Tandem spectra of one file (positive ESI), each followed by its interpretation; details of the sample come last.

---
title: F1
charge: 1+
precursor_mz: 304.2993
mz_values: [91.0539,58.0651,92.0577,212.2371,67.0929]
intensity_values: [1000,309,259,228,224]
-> The ion is C21H38N+. Estimated probability 1.00. RT 1.0 min. Collision energy 50.
Peaks: 212.2371 = C14H30N+ | 91.0539 = C7H7+ | 58.0651 = C3H8N+

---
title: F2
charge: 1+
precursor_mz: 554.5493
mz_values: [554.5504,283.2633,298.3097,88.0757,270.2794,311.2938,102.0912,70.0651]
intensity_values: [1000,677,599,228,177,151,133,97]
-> The ion is C35H72NO3+. Estimated probability 0.99. RT 1.0 min. Collision energy 50.
Peaks: 554.5504 = precursor | 311.2938 = C20H39O2+ | 298.3097 = C19H40NO+ | 283.2633 = C18H35O2+ | 270.2794 = C17H36NO+

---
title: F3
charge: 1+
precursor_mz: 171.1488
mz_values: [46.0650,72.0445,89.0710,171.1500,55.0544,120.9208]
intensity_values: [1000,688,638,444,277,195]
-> Likely formula C9H18N2O ([M+H]+, ion C9H19N2O+). Class: Organic carbonic acids and derivatives. Estimated probability 0.99. RT 1.1 min. Collision energy 50.
Chance of each structure for C9H18N2O [M+H]+: 3-Cyclohexyl-1,1-dimethylurea, CN(C)C(=O)NC1CCCCC1 0.19 | something else 0.81
Peaks: 171.1500 = precursor | 89.0710 = C3H9N2O+ | 72.0445 = C3H6NO+ | 55.0544 = C4H7+ | 46.0650 = C2H8N+

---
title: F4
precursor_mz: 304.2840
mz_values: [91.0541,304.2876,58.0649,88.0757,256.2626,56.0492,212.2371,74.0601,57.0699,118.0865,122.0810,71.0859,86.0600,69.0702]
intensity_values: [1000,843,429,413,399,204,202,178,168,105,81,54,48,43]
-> Unknown. RT 0.9 min. Collision energy 50.

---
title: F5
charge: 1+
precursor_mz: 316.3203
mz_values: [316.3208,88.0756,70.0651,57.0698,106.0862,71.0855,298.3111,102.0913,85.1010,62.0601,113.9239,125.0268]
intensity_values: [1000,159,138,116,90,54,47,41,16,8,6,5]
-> The ion is C19H42NO2+. Estimated probability 1.00. RT 1.0 min. Collision energy 50.
Peaks: 316.3208 = precursor | 298.3111 = C19H40NO+ | 85.1010 = C6H13+ | 71.0855 = C5H11+ | 57.0698 = C4H9+

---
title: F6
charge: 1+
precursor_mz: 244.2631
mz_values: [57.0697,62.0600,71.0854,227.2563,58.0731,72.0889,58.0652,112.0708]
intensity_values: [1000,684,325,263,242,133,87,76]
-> Likely formula C15H33NO ([M+H]+, ion C15H34NO+). Estimated probability 0.91. RT 0.9 min. Collision energy 50.
Chance of each structure for C15H33NO [M+H]+: 2-(tridecan-2-ylamino)ethanol, CCCCCCCCCCCC(C)NCCO 0.31 | something else 0.69
Peaks: 71.0854 = C5H11+ | 62.0600 = C2H8NO+ | 58.0652 = C3H8N+ | 57.0697 = C4H9+

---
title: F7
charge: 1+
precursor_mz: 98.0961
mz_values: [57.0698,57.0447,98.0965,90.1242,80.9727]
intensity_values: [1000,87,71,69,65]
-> The ion is C6H12N+. Estimated probability 1.00. RT 1.0 min. Collision energy 50.
Peaks: 98.0965 = precursor | 57.0698 = C4H9+

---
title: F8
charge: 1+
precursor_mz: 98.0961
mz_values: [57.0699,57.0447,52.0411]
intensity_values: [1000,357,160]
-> The ion is C6H12N+. Estimated probability 0.97. RT 1.1 min. Collision energy 50.
Peaks: 57.0699 = C4H9+

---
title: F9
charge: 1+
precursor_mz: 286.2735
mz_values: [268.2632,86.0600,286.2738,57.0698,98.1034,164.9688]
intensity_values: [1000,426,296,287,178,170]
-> The ion is C17H36NO2+. Estimated probability 1.00. RT 1.0 min. Collision energy 50.
Peaks: 286.2738 = precursor | 268.2632 = C17H34NO+ | 86.0600 = C4H8NO+ | 57.0698 = C4H9+

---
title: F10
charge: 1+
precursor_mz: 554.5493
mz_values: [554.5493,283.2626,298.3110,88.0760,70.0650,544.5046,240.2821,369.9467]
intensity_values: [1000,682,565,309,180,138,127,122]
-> Tentative composition C35H72NO3+. Estimated probability 0.83. RT 1.1 min. Collision energy 50.
Chance of each structure for C35H71NO3 [M+H]+: 2-[2-hydroxyethyl(pentadecyl)amino]ethyl hexadecanoate, CCCCCCCCCCCCCCCC(=O)OCCN(CCO)CCCCCCCCCCCCCCC 0.10 | something else 0.90
Peaks: 554.5493 = precursor | 298.3110 = C19H40NO+ | 283.2626 = C18H35O2+ | 88.0760 = C4H10NO+ | 70.0650 = C4H8N+

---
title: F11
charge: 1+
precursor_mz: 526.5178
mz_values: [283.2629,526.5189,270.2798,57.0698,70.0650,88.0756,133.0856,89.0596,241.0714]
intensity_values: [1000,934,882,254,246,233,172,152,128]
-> The ion is C33H68NO3+. Estimated probability 0.98. RT 0.9 min. Collision energy 50.
Peaks: 526.5189 = precursor | 283.2629 = C18H35O2+ | 270.2798 = C17H36NO+ | 57.0698 = C4H9+

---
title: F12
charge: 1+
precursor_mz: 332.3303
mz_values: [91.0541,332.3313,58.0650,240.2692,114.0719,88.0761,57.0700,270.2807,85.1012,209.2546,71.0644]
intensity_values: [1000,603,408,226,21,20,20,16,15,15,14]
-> [M]+ of C23H42N: Benzyl-dimethyl-tetradecylammonium, CCCCCCCCCCCCCC[N+](C)(C)Cc1ccccc1, or an isomer much like it. Class: Benzene and substituted derivatives. Estimated probability 0.96. RT 1.0 min. Collision energy 50.
Chance of each structure for C23H42N [M]+: Benzyl-dimethyl-tetradecylammonium, CCCCCCCCCCCCCC[N+](C)(C)Cc1ccccc1 0.96 | something else 0.04
Peaks: 332.3313 = precursor | 240.2692 = C16H34N+ | 91.0541 = C7H7+ | 58.0650 = C3H8N+

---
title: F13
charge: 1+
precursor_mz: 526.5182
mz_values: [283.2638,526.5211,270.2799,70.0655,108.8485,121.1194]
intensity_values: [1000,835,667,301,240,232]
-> The ion is C33H68NO3+. Estimated probability 0.91. RT 1.1 min. Collision energy 50.
Peaks: 526.5211 = precursor | 283.2638 = C18H35O2+ | 270.2799 = C17H36NO+ | 70.0655 = C4H8N+

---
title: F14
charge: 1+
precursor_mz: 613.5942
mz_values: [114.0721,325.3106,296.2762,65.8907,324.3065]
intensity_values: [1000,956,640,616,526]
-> Unknown. RT 0.9 min. Collision energy 50.

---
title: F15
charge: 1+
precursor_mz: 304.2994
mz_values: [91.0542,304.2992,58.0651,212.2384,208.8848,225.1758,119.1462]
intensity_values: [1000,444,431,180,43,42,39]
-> [M]+ of C21H38N: Benzododecinium, CCCCCCCCCCCC[N+](C)(C)Cc1ccccc1, or an isomer much like it. Class: Benzene and substituted derivatives. Estimated probability 0.97. RT 1.0 min. Collision energy 50.
Chance of each structure for C21H38N [M]+: Benzododecinium, CCCCCCCCCCCC[N+](C)(C)Cc1ccccc1 0.97 | something else 0.03
Peaks: 304.2992 = precursor | 91.0542 = C7H7+ | 58.0651 = C3H8N+

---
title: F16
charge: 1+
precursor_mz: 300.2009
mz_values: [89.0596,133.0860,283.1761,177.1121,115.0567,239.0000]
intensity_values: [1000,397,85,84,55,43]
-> Hexaethylene glycol, OCCOCCOCCOCCOCCOCCO; C12H26O7, [M+NH4]+. No standard was run. Class: Organooxygen compounds. Estimated probability 0.93. RT 0.9 min. Collision energy 50.
Chance of each structure for C12H26O7 [M+NH4]+: Hexaethylene glycol, OCCOCCOCCOCCOCCOCCO 0.93 | something else 0.07
Peaks: 133.0860 = C6H13O3+ | 89.0596 = C4H9O2+

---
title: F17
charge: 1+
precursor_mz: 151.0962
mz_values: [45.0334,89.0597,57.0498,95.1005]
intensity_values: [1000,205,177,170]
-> Likely formula C6H14O4 ([M+H]+, ion C6H15O4+). Estimated probability 0.92. RT 1.1 min. Collision energy 50.
Chance of each structure for C6H14O4 [M+H]+: Triethylene glycol, OCCOCCOCCO 0.30 | something else 0.70
Peaks: 89.0597 = C4H9O2+ | 45.0334 = C2H5O+

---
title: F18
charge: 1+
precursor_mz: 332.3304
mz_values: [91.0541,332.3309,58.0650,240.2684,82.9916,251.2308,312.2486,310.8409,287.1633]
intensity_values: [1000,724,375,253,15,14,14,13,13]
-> The ion is C23H42N+. Class: Benzene and substituted derivatives. Estimated probability 1.00. RT 1.1 min. Collision energy 50.
Peaks: 332.3309 = precursor | 240.2684 = C16H34N+ | 91.0541 = C7H7+ | 58.0650 = C3H8N+

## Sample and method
Mass spectrometer: Thermo Orbitrap Exploris 240
Run type: blank
Project: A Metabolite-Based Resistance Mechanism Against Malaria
